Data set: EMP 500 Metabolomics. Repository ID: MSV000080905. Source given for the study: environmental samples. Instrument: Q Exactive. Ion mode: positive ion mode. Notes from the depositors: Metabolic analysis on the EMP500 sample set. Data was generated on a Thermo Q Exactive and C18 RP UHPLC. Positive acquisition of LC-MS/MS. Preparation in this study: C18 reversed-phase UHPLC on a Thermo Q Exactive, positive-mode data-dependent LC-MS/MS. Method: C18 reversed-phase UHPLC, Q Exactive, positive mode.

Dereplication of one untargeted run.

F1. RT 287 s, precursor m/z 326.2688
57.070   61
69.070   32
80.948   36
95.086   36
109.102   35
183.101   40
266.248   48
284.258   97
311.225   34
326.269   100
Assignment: Ion formula C19H36NO3+; adduct and structure open.
Fragment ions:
- 57.070: C4H9+
- 69.070: C5H9+
- 95.086: C7H11+
- 109.102: C8H13+
- 183.101: C10H15O3+
- 266.248: C17H32NO+
- 284.258: C17H34NO2+
- 326.269: precursor

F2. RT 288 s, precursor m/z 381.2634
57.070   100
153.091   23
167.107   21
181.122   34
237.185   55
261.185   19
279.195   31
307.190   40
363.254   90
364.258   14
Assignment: Ion formula probably C22H37O5+.
Fragment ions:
- 57.070: C4H9+
- 153.091: C9H13O2+
- 167.107: C10H15O2+
- 181.122: C11H17O2+
- 237.185: C15H25O2+
- 261.185: C17H25O2+
- 279.195: C17H27O3+
- 307.190: C18H27O4+
- 363.254: C22H35O4+

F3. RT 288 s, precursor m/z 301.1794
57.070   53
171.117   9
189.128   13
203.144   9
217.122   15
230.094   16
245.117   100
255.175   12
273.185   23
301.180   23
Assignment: Ion formula C19H25O3+; adduct and structure open.
Fragment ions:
- 57.070: C4H9+
- 171.117: C13H15+
- 189.128: C13H17O+
- 203.144: C14H19O+
- 217.122: C14H17O2+
- 230.094: C14H14O3+•
- 245.117: C15H17O3+
- 255.175: C18H23O+
- 273.185: C18H25O2+
- 301.180: precursor

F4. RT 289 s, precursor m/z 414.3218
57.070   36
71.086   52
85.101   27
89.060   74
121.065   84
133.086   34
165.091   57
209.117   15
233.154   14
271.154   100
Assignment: Ion formula C23H44NO5+; adduct and structure open.
Fragment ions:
- 57.070: C4H9+
- 71.086: C5H11+
- 85.101: C6H13+
- 121.065: C8H9O+
- 165.091: C10H13O2+
- 209.117: C12H17O3+
- 271.154: C14H23O5+

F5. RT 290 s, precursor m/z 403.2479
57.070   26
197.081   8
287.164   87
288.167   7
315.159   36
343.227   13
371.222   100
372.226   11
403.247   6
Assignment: Ion C24H35O5+, likely [M+H]+ of C24H34O5; structure open.
Fragment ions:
- 57.070: C4H9+
- 197.081: C10H13O4+
- 287.164: C18H23O3+
- 315.159: C19H23O4+
- 343.227: C22H31O3+
- 371.222: C23H31O4+
- 403.247: precursor

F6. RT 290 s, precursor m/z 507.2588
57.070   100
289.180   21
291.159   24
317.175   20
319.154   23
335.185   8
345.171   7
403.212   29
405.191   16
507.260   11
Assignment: Ion formula probably C27H39O9+.
Fragment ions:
- 57.070: C4H9+
- 289.180: C18H25O3+
- 291.159: C17H23O4+
- 317.175: C19H25O4+
- 319.154: C18H23O5+
- 335.185: C19H27O5+
- 345.171: C20H25O5+
- 403.212: C23H31O6+
- 405.191: C22H29O7+
- 507.260: precursor

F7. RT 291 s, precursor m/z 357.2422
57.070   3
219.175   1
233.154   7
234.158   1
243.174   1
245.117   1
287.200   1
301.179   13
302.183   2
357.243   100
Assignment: Ion formula C23H33O3+; adduct and structure open.
Fragment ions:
- 57.070: C4H9+
- 219.175: C15H23O+
- 233.154: C15H21O2+
- 243.174: C17H23O+
- 245.117: C15H17O3+
- 287.200: C19H27O2+
- 301.179: C19H25O3+
- 357.243: precursor

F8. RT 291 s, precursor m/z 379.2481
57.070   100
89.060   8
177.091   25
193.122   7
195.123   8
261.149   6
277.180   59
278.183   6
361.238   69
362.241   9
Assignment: Ion formula C22H35O5+; adduct and structure open.
Fragment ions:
- 57.070: C4H9+
- 177.091: C11H13O2+
- 193.122: C12H17O2+
- 195.123: C8H19O5+
- 261.149: C16H21O3+
- 277.180: C17H25O3+
- 361.238: C22H33O4+

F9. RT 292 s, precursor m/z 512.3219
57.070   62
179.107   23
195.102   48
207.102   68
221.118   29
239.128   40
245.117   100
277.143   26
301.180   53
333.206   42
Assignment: Ion C27H46NO8+, likely [M+NH4]+ of C27H42O8; structure open.
Fragment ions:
- 57.070: C4H9+
- 179.107: C11H15O2+
- 195.102: C11H15O3+
- 207.102: C12H15O3+
- 221.118: C13H17O3+
- 239.128: C13H19O4+
- 245.117: C15H17O3+
- 277.143: C16H21O4+
- 333.206: C20H29O4+

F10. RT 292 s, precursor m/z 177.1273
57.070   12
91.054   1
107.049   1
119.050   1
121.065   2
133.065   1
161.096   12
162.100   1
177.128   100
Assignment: Ion formula C12H17O+; adduct and structure open.
Fragment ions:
- 57.070: C4H9+
- 91.054: C7H7+
- 107.049: C7H7O+
- 119.050: C8H7O+
- 121.065: C8H9O+
- 133.065: C9H9O+
- 161.096: C11H13O+
- 177.128: precursor

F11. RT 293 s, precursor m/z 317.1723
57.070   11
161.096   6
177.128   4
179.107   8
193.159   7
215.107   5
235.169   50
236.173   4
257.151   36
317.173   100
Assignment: Ion C17H26NaO4+, likely [M+Na]+ of C17H26O4; structure open.
Fragment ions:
- 57.070: C4H9+
- 161.096: C11H13O+
- 177.128: C12H17O+
- 179.107: C11H15O2+
- 193.159: C13H21O+
- 215.107: C14H15O2+
- 235.169: C15H23O2+
- 257.151: C15H22NaO2+
- 317.173: precursor

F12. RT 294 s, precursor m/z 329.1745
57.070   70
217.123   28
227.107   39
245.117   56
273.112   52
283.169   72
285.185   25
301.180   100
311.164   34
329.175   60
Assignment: Ion formula C20H25O4+; adduct and structure open.
Fragment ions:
- 57.070: C4H9+
- 217.123: C14H17O2+
- 227.107: C15H15O2+
- 245.117: C15H17O3+
- 273.112: C16H17O4+
- 283.169: C19H23O2+
- 285.185: C19H25O2+
- 301.180: C19H25O3+
- 311.164: C20H23O3+
- 329.175: precursor

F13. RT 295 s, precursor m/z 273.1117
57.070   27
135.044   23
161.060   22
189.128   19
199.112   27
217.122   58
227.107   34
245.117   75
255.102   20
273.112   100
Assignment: Ion formula C16H17O4+; adduct and structure open.
Fragment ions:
- 57.070: C4H9+
- 135.044: C8H7O2+
- 161.060: C10H9O2+
- 189.128: C13H17O+
- 199.112: C14H15O+
- 217.122: C14H17O2+
- 227.107: C15H15O2+
- 245.117: C15H17O3+
- 255.102: C16H15O3+
- 273.112: precursor

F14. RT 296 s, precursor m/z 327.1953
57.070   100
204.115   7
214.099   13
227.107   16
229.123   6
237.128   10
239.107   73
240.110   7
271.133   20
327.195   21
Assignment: Ion formula C21H27O3+; adduct and structure open.
Fragment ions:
- 57.070: C4H9+
- 214.099: C14H14O2+•
- 227.107: C15H15O2+
- 229.123: C15H17O2+
- 237.128: C17H17O+
- 239.107: C16H15O2+
- 271.133: C17H19O3+
- 327.195: precursor

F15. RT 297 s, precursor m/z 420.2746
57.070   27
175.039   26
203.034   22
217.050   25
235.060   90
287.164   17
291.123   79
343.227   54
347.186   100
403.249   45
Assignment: Ion C24H38NO5+, likely [M+NH4]+ of C24H34O5; structure open.
Fragment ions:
- 57.070: C4H9+
- 175.039: C10H7O3+
- 203.034: C11H7O4+
- 217.050: C12H9O4+
- 235.060: C12H11O5+
- 287.164: C18H23O3+
- 291.123: C16H19O5+
- 343.227: C22H31O3+
- 347.186: C20H27O5+
- 403.249: C24H35O5+

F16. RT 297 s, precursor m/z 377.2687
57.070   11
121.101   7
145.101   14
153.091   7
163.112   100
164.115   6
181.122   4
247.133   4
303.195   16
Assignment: Ion formula C23H37O4+; adduct and structure open.
Fragment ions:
- 57.070: C4H9+
- 121.101: C9H13+
- 145.101: C11H13+
- 153.091: C9H13O2+
- 163.112: C11H15O+
- 181.122: C11H17O2+
- 247.133: C15H19O3+
- 303.195: C19H27O3+

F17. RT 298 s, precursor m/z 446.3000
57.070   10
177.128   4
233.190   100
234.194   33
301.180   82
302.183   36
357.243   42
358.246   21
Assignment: No annotation.

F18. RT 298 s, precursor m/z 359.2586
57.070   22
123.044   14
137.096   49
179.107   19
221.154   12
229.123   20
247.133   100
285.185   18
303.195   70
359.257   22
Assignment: Ion formula C23H35O3+; adduct and structure open.
Fragment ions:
- 57.070: C4H9+
- 123.044: C7H7O2+
- 137.096: C9H13O+
- 179.107: C11H15O2+
- 221.154: C14H21O2+
- 229.123: C15H17O2+
- 247.133: C15H19O3+
- 285.185: C19H25O2+
- 303.195: C19H27O3+
- 359.257: precursor

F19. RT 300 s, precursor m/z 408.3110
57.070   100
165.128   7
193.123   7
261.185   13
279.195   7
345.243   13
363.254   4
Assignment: Ion C24H42NO4+, likely [M+NH4]+ of C24H38O4; structure open.
Fragment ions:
- 57.070: C4H9+
- 165.128: C11H17O+
- 193.123: C12H17O2+
- 261.185: C17H25O2+
- 279.195: C17H27O3+
- 345.243: C22H33O3+
- 363.254: C22H35O4+

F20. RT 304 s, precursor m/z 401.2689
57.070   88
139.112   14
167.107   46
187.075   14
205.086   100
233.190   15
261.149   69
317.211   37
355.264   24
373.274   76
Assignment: Ion formula C25H37O4+; adduct and structure open.
Fragment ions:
- 57.070: C4H9+
- 139.112: C9H15O+
- 167.107: C10H15O2+
- 187.075: C12H11O2+
- 205.086: C12H13O3+
- 233.190: C16H25O+
- 261.149: C16H21O3+
- 317.211: C20H29O3+
- 355.264: C24H35O2+
- 373.274: C24H37O3+

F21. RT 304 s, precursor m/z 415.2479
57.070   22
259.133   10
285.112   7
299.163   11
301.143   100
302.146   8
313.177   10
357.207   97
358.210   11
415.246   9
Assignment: Ion formula probably C25H35O5+.
Fragment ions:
- 57.070: C4H9+
- 259.133: C16H19O3+
- 285.112: C17H17O4+
- 299.163: C19H23O3+
- 301.143: C18H21O4+
- 357.207: C22H29O4+
- 415.246: precursor

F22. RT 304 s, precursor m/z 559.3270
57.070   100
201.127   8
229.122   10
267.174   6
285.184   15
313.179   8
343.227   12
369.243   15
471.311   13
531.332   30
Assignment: Ion formula C32H47O8+; adduct and structure open. Likely class: Prenol lipids.
Fragment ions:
- 57.070: C4H9+
- 201.127: C14H17O+
- 229.122: C15H17O2+
- 267.174: C19H23O+
- 285.184: C19H25O2+
- 313.179: C20H25O3+
- 343.227: C22H31O3+
- 369.243: C24H33O3+
- 471.311: C29H43O5+
- 531.332: C31H47O7+

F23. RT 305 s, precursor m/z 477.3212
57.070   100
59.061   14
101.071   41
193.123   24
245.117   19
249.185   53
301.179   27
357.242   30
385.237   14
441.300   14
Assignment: Ion formula C28H45O6+; adduct and structure open.
Fragment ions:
- 57.070: C4H9+
- 193.123: C12H17O2+
- 245.117: C15H17O3+
- 249.185: C16H25O2+
- 301.179: C19H25O3+
- 357.242: C23H33O3+
- 441.300: C28H41O4+

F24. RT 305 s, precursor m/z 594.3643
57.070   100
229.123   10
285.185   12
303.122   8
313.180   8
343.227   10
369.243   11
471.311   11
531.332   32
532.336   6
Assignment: Ion C32H52NO9+, likely [M+NH4]+ of C32H48O9; structure open.
Fragment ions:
- 57.070: C4H9+
- 229.123: C15H17O2+
- 285.185: C19H25O2+
- 303.122: C17H19O5+
- 313.180: C20H25O3+
- 343.227: C22H31O3+
- 369.243: C24H33O3+
- 471.311: C29H43O5+
- 531.332: C31H47O7+

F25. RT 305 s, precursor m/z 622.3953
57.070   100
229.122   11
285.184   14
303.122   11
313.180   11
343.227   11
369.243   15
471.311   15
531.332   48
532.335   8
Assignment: Ion C34H56NO9+, likely [M+NH4]+ of C34H52O9; structure open.
Fragment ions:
- 57.070: C4H9+
- 229.122: C15H17O2+
- 285.184: C19H25O2+
- 303.122: C17H19O5+
- 313.180: C20H25O3+
- 343.227: C22H31O3+
- 369.243: C24H33O3+
- 471.311: C29H43O5+
- 531.332: C31H47O7+

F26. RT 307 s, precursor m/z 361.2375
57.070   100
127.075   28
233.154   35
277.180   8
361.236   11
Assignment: Ion formula C22H33O4+; adduct and structure open.
Fragment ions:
- 57.070: C4H9+
- 127.075: C7H11O2+
- 233.154: C15H21O2+
- 277.180: C17H25O3+
- 361.236: precursor

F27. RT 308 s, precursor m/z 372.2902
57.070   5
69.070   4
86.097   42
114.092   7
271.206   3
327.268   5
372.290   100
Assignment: Ion formula C24H38NO2+; adduct and structure open.
Fragment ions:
- 57.070: C4H9+
- 69.070: C5H9+
- 86.097: C5H12N+
- 114.092: C6H12NO+
- 271.206: C19H27O+
- 327.268: C23H35O+
- 372.290: precursor

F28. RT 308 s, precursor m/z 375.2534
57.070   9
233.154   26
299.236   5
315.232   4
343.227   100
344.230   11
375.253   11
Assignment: Ion C23H35O4+, likely [M+H]+ of C23H34O4; structure open. Likely class: Organooxygen compounds.
Fragment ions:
- 57.070: C4H9+
- 233.154: C15H21O2+
- 299.236: C21H31O+
- 315.232: C21H31O2+
- 343.227: C22H31O3+
- 375.253: precursor
Possible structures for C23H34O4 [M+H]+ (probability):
- COC(=O)C1CCCCC1C(=O)c1cc(C(C)(C)C)c(O)c(C(C)(C)C)c1 (in silico) 0.10
- none of these 0.90

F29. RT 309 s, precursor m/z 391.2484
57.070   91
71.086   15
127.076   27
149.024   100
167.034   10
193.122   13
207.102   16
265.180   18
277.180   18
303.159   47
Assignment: Ion C23H35O5+, likely [M+H]+ of C23H34O5; structure open.
Fragment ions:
- 57.070: C4H9+
- 71.086: C5H11+
- 127.076: C7H11O2+
- 149.024: C8H5O3+
- 167.034: C8H7O4+
- 193.122: C12H17O2+
- 207.102: C12H15O3+
- 265.180: C16H25O3+
- 277.180: C17H25O3+
- 303.159: C18H23O4+

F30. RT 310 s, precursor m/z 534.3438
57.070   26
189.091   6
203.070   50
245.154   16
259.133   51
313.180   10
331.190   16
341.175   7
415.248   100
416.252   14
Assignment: Ion C30H48NO7+, likely [M+NH4]+ of C30H44O7; structure open.
Fragment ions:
- 57.070: C4H9+
- 189.091: C12H13O2+
- 203.070: C12H11O3+
- 245.154: C16H21O2+
- 259.133: C16H19O3+
- 313.180: C20H25O3+
- 331.190: C20H27O4+
- 415.248: C25H35O5+

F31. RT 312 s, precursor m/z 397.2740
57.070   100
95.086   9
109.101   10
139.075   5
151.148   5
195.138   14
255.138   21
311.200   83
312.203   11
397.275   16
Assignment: Ion formula C26H37O3+; adduct and structure open.
Fragment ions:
- 57.070: C4H9+
- 95.086: C7H11+
- 109.101: C8H13+
- 139.075: C8H11O2+
- 151.148: C11H19+
- 195.138: C12H19O2+
- 255.138: C17H19O2+
- 311.200: C21H27O2+
- 397.275: precursor

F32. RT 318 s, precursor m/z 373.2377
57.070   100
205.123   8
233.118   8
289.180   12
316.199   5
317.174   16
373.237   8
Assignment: Ion formula C23H33O4+; adduct and structure open.
Fragment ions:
- 57.070: C4H9+
- 205.123: C13H17O2+
- 233.118: C14H17O3+
- 289.180: C18H25O3+
- 317.174: C19H25O4+
- 373.237: precursor

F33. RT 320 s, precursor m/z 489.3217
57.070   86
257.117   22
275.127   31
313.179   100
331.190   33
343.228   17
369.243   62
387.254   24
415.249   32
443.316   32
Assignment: Ion formula probably C29H45O6+.
Fragment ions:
- 57.070: C4H9+
- 257.117: C16H17O3+
- 275.127: C16H19O4+
- 313.179: C20H25O3+
- 331.190: C20H27O4+
- 343.228: C22H31O3+
- 369.243: C24H33O3+
- 387.254: C24H35O4+
- 415.249: C25H35O5+
- 443.316: C28H43O4+

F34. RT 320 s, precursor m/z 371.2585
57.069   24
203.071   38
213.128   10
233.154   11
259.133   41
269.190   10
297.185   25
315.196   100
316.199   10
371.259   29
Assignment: Ion formula C24H35O3+; adduct and structure open.
Fragment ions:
- 57.069: C4H9+
- 203.071: C12H11O3+
- 213.128: C15H17O+
- 233.154: C15H21O2+
- 259.133: C16H19O3+
- 269.190: C19H25O+
- 297.185: C20H25O2+
- 315.196: C20H27O3+
- 371.259: precursor

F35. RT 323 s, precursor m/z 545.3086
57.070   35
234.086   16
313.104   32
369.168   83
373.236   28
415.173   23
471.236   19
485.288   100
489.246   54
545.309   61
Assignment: Ion C29H46NaO8+, likely [M+Na]+ of C29H46O8; structure open.
Fragment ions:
- 57.070: C4H9+
- 234.086: C11H15NaO4+•
- 313.104: C16H18NaO5+
- 369.168: C20H26NaO5+
- 373.236: C21H34NaO4+
- 415.173: C21H28NaO7+
- 471.236: C25H36NaO7+
- 485.288: C27H42NaO6+
- 489.246: C25H38NaO8+
- 545.309: precursor

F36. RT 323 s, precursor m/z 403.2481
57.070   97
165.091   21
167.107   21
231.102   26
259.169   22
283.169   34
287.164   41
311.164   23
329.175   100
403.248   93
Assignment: Ion formula C24H35O5+; adduct and structure open.
Fragment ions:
- 57.070: C4H9+
- 165.091: C10H13O2+
- 167.107: C10H15O2+
- 231.102: C14H15O3+
- 259.169: C17H23O2+
- 283.169: C19H23O2+
- 287.164: C18H23O3+
- 329.175: C20H25O4+
- 403.248: precursor

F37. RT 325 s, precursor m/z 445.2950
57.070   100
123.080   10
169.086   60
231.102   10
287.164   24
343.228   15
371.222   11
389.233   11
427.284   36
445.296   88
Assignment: Ion formula C27H41O5+; adduct and structure open.
Fragment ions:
- 57.070: C4H9+
- 123.080: C8H11O+
- 169.086: C9H13O3+
- 231.102: C14H15O3+
- 287.164: C18H23O3+
- 343.228: C22H31O3+
- 371.222: C23H31O4+
- 389.233: C23H33O5+
- 427.284: C27H39O4+
- 445.296: precursor

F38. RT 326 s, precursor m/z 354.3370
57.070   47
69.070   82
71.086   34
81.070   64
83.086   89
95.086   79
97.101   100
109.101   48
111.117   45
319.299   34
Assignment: Ion formula C22H44NO2+; adduct and structure open.
Fragment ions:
- 57.070: C4H9+
- 69.070: C5H9+
- 71.086: C5H11+
- 81.070: C6H9+
- 83.086: C6H11+
- 95.086: C7H11+
- 97.101: C7H13+
- 109.101: C8H13+
- 111.117: C8H15+
- 319.299: C22H39O+
